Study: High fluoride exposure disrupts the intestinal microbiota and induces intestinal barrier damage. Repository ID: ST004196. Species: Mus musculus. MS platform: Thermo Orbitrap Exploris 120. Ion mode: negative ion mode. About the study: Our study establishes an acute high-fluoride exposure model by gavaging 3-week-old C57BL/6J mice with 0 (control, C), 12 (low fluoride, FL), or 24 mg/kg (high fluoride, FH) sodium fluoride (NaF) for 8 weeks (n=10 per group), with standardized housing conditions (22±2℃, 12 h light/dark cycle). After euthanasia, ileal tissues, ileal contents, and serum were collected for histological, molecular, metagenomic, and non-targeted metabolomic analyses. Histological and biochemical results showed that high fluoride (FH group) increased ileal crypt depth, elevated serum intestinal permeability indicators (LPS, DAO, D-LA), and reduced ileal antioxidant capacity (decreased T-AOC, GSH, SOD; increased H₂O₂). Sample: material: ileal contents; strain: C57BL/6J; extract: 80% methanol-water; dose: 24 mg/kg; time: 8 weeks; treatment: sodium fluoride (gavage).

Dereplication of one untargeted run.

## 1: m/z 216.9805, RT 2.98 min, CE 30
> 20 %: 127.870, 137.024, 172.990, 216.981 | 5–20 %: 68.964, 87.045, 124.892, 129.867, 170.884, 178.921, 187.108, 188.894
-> Likely formula C7H6O6S ([M-H]-, ion C7H5O6S-). Estimated probability 0.97.
Assigned peaks: 137.024 = C7H5O3-; 172.990 = C6H5O4S-; 216.981 = C7H5O6S- precursor

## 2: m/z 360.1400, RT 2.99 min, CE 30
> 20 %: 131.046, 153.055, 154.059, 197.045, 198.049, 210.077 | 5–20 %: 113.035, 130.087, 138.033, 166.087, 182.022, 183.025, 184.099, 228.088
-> The ion is C14H22N3O8-. Class: Polypeptides. Estimated probability 1.00.
Assigned peaks: 113.035 = C4H5N2O2-; 130.087 = C6H12NO2-; 131.046 = C4H7N2O3-; 153.055 = C8H9O3-; 166.087 = C9H12NO2-; 182.022 = C8H6O5-•; 183.025 = C3H7N2O7-; 197.045 = C9H9O5-; 210.077 = C10H12NO4-; 228.088 = C10H14NO5-

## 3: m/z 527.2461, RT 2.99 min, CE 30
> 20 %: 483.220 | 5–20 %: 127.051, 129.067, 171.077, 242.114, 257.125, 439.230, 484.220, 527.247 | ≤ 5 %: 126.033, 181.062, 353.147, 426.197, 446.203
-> Likely formula C22H36N6O9 ([M-H]-, ion C22H35N6O9-). Class: Polypeptides. Estimated probability 0.97.
Assigned peaks: 127.051 = C5H7N2O2-; 129.067 = C5H9N2O2-; 171.077 = C7H11N2O3-; 181.062 = C8H9N2O3-; 242.114 = C10H16N3O4-; 426.197 = C18H28N5O7-; 439.230 = C19H31N6O6-; 446.203 = C21H28N5O6-; 483.220 = C20H31N6O8-; 527.247 = C22H35N6O9- precursor

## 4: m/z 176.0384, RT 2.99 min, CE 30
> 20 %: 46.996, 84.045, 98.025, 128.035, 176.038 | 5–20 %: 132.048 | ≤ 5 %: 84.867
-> Neutral formula C6H11NO3S ([M-H]-); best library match N-formyl-l-methionine, SMILES CSCCC(NC=O)C(=O)O.
Assigned peaks: 46.996 = CH3S-; 84.045 = C4H6NO-; 98.025 = C4H4NO2-; 128.035 = C5H6NO3-; 132.048 = C5H10NOS-; 176.038 = C6H10NO3S- precursor

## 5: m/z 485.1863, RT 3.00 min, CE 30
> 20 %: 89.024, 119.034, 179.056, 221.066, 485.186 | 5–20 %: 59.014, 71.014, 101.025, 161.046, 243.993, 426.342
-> The ion is C19H33O14-. Estimated probability 0.97.
Assigned peaks: 59.014 = C2H3O2-; 71.014 = C3H3O2-; 89.024 = C3H5O3-; 101.025 = C4H5O3-; 119.034 = C4H7O4-; 161.046 = C6H9O5-; 179.056 = C6H11O6-; 221.066 = C8H13O7-; 485.186 = C19H33O14- precursor

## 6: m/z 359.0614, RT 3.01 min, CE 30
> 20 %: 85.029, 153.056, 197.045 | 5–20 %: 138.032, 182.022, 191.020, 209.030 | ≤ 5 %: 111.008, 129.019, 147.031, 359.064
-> The ion is C14H15O11-. Estimated probability 1.00.
Assigned peaks: 85.029 = C4H5O2-; 153.056 = C8H9O3-; 182.022 = C8H6O5-•; 191.020 = C6H7O7-; 197.045 = C9H9O5-; 209.030 = C6H9O8-; 359.064 = C14H15O11- precursor

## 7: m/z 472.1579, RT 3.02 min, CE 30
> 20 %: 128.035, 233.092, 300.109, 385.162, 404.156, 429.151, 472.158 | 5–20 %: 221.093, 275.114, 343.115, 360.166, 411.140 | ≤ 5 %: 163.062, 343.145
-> Likely formula C20H23N7O7 ([M-H]-, ion C20H22N7O7-). Estimated probability 0.98.
Candidates for C20H23N7O7 [M-H]-, with the chance of each: N=c1nc(O)c2c([nH]1)N=CC(CNc1ccc(C(=O)NC(CCC(=O)O)C(=O)O)cc1)N2CO: 0.14; CN1C(=O)c2nc(N)nc(=O)n2CC1CNc1ccc(C(=O)NC(CCC(=O)O)C(=O)O)cc1: 0.07; Nc1nc(O)c2c(n1)NC(CNc1ccc(C(=O)NC(CCC(=O)O)C(=O)O)cc1)CN2C=O: 0.04; none of these: 0.75
Assigned peaks: 128.035 = C5H6NO3-; 163.062 = C7H7N4O-; 221.093 = C11H13N2O3-; 233.092 = C12H13N2O3-; 275.114 = C13H15N4O3-; 300.109 = C14H14N5O3-; 343.115 = C15H15N6O4-; 385.162 = C18H21N6O4-; 404.156 = C18H22N5O6-; 411.140 = C19H19N6O5-; 429.151 = C19H21N6O6-; 472.158 = C20H22N7O7- precursor

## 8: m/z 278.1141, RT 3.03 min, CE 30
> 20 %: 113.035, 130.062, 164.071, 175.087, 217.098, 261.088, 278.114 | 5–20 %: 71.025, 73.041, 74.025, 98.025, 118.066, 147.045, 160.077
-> The ion is C13H16N3O4-. Estimated probability 1.00.
Assigned peaks: 71.025 = C2H3N2O-; 73.041 = C2H5N2O-; 74.025 = C2H4NO2-; 98.025 = C4H4NO2-; 113.035 = C4H5N2O2-; 118.066 = C8H8N-; 130.062 = C4H8N3O2-; 147.045 = C9H7O2-; 160.077 = C10H10NO-; 164.071 = C9H10NO2-; 175.087 = C10H11N2O-; 217.098 = C12H13N2O2-; 261.088 = C13H13N2O4-; 278.114 = C13H16N3O4- precursor

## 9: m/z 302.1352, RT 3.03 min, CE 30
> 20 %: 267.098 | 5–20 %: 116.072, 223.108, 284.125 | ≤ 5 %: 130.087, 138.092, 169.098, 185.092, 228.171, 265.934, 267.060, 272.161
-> Likely formula C12H21N3O6 ([M-H]-, ion C12H20N3O6-). Estimated probability 0.97.
Candidates for C12H21N3O6 [M-H]-, with the chance of each: Asp-Gly-Leu, CC(C)CC(NC(=O)CNC(=O)C(N)CC(=O)O)C(=O)O: 0.18; Asp-Gly-Ile, CCC(C)C(NC(=O)CNC(=O)C(N)CC(=O)O)C(=O)O: 0.08; none of these: 0.74
Assigned peaks: 116.072 = C5H10NO2-; 130.087 = C6H12NO2-; 223.108 = C11H15N2O3-; 267.098 = C12H15N2O5-; 284.125 = C12H18N3O5-

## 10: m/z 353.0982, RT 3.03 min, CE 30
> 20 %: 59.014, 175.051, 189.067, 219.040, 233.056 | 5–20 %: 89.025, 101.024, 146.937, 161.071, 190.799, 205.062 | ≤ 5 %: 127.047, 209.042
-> Likely formula C13H14N2O6 ([M+CH3COO]-, ion C15H17N2O8-). This ion alone may not settle the call. Estimated probability 0.78.
Assigned peaks: 59.014 = C2H3O2-; 89.025 = C3H5O3-; 101.024 = C4H5O3-; 161.071 = C9H9N2O-; 175.051 = C9H7N2O2-; 189.067 = C10H9N2O2-; 205.062 = C10H9N2O3-; 209.042 = C5H9N2O7-; 219.040 = C10H7N2O4-; 233.056 = C11H9N2O4-

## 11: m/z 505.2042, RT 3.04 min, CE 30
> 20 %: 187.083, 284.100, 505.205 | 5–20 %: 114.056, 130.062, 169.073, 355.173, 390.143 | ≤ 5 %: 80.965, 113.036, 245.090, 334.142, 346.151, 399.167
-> Likely formula C22H30N6O8 ([M-H]-, ion C22H29N6O8-). Class: Polypeptides. Estimated probability 0.99.
Candidates for C22H30N6O8 [M-H]-, with the chance of each: NCC(=O)NCC(=O)NCC(=O)NCC(=O)NC(Cc1ccc(O)cc1)C(=O)N1CCCC1C(=O)O (in silico): 0.20; none of these: 0.80
Assigned peaks: 114.056 = C5H8NO2-; 130.062 = C4H8N3O2-; 169.073 = C6H9N4O2-; 187.083 = C6H11N4O3-; 284.100 = C10H14N5O5-; 355.173 = C14H23N6O5-; 399.167 = C20H23N4O5-; 505.205 = C22H29N6O8- precursor

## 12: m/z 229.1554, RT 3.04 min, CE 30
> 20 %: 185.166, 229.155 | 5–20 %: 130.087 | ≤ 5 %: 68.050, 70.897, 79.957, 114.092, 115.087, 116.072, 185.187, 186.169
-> Likely formula C11H22N2O3 ([M-H]-, ion C11H21N2O3-). Class: Carboxylic acids and derivatives. Estimated probability 0.99.
Candidates for C11H22N2O3 [M-H]-, with the chance of each: Valylleucine, CC(C)CC(NC(=O)C(N)C(C)C)C(=O)O: 0.19; ValylIsoleucine, CCC(C)C(NC(=O)C(N)C(C)C)C(=O)O: 0.10; none of these: 0.71
Assigned peaks: 115.087 = C5H11N2O-; 116.072 = C5H10NO2-; 130.087 = C6H12NO2-; 185.166 = C10H21N2O-; 229.155 = C11H21N2O3- precursor

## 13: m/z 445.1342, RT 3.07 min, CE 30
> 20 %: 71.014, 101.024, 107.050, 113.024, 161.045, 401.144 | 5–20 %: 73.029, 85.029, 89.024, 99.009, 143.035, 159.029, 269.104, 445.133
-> Likely formula C19H26O12 ([M-H]-, ion C19H25O12-). Estimated probability 0.98.
Assigned peaks: 71.014 = C3H3O2-; 73.029 = C3H5O2-; 85.029 = C4H5O2-; 89.024 = C3H5O3-; 99.009 = C4H3O3-; 101.024 = C4H5O3-; 107.050 = C7H7O-; 113.024 = C5H5O3-; 143.035 = C6H7O4-; 159.029 = C6H7O5-; 161.045 = C6H9O5-; 401.144 = C18H25O10-; 445.133 = C19H25O12- precursor

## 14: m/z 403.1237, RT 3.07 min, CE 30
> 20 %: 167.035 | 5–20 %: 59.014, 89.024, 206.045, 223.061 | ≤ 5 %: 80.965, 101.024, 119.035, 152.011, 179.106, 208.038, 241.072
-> Likely formula C17H24O11 ([M-H]-, ion C17H23O11-). Estimated probability 0.97.
Candidates for C17H24O11 [M-H]-, with the chance of each: COc1cc(C(=O)OCC(O)COC2OC(CO)C(O)C(O)C2O)ccc1O (in silico): 0.11; COc1cc(C(=O)OCC(CO)OC2OC(CO)C(O)C(O)C2O)ccc1O (in silico): 0.06; none of these: 0.83
Assigned peaks: 59.014 = C2H3O2-; 89.024 = C3H5O3-; 167.035 = C8H7O4-; 223.061 = C11H11O5-

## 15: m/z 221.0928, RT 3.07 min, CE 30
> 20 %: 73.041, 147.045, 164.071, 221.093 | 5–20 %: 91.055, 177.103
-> The ion is C11H13N2O3-. Class: Carboxylic acids and derivatives. Estimated probability 1.00.
Assigned peaks: 73.041 = C2H5N2O-; 91.055 = C7H7-; 147.045 = C9H7O2-; 164.071 = C9H10NO2-; 177.103 = C10H13N2O-; 221.093 = C11H13N2O3- precursor

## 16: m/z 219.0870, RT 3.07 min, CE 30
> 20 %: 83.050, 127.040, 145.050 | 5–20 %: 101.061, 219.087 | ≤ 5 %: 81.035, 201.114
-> The ion is C9H15O6-. Class: Hydroxy acids and derivatives. Estimated probability 1.00.
Assigned peaks: 83.050 = C5H7O-; 101.061 = C5H9O2-; 127.040 = C6H7O3-; 145.050 = C6H9O4-; 219.087 = C9H15O6- precursor

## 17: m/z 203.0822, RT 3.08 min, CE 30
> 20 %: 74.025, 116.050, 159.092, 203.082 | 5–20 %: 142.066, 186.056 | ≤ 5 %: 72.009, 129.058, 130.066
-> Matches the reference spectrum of Tryptophan. Formula C11H12N2O2, ion [M-H]-, structure NC(Cc1c[nH]c2ccccc12)C(=O)O.
Assigned peaks: 72.009 = C2H2NO2-; 74.025 = C2H4NO2- glycinate; 116.050 = C8H6N- (*c1c[nH]c2ccccc12); 142.066 = C10H8N-; 159.092 = C10H11N2-; 186.056 = C11H8NO2-; 203.082 = C11H11N2O2- precursor

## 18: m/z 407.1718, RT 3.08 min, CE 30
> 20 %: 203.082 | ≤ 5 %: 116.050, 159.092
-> The ion is C22H23N4O4-. Estimated probability 0.99.
Assigned peaks: 116.050 = C8H6N-; 159.092 = C10H11N2-; 203.082 = C11H11N2O2-

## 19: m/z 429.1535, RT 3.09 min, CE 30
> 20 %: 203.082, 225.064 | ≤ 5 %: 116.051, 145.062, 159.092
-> The ion is C22H22N4NaO4-. This ion alone may not settle the call. Estimated probability 0.97.
Assigned peaks: 203.082 = C11H11N2O2-; 225.064 = C11H10N2NaO2-

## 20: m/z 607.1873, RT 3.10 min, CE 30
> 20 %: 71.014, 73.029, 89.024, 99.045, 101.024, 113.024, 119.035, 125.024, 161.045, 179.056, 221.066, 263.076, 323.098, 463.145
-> The ion is C25H35O17-. Estimated probability 1.00.
Assigned peaks: 71.014 = C3H3O2-; 73.029 = C3H5O2-; 89.024 = C3H5O3-; 99.045 = C5H7O2-; 101.024 = C4H5O3-; 113.024 = C5H5O3-; 119.035 = C4H7O4-; 125.024 = C6H5O3-; 161.045 = C6H9O5-; 179.056 = C6H11O6-; 221.066 = C8H13O7-; 263.076 = C10H15O8-; 323.098 = C12H19O10-; 463.145 = C19H27O13-
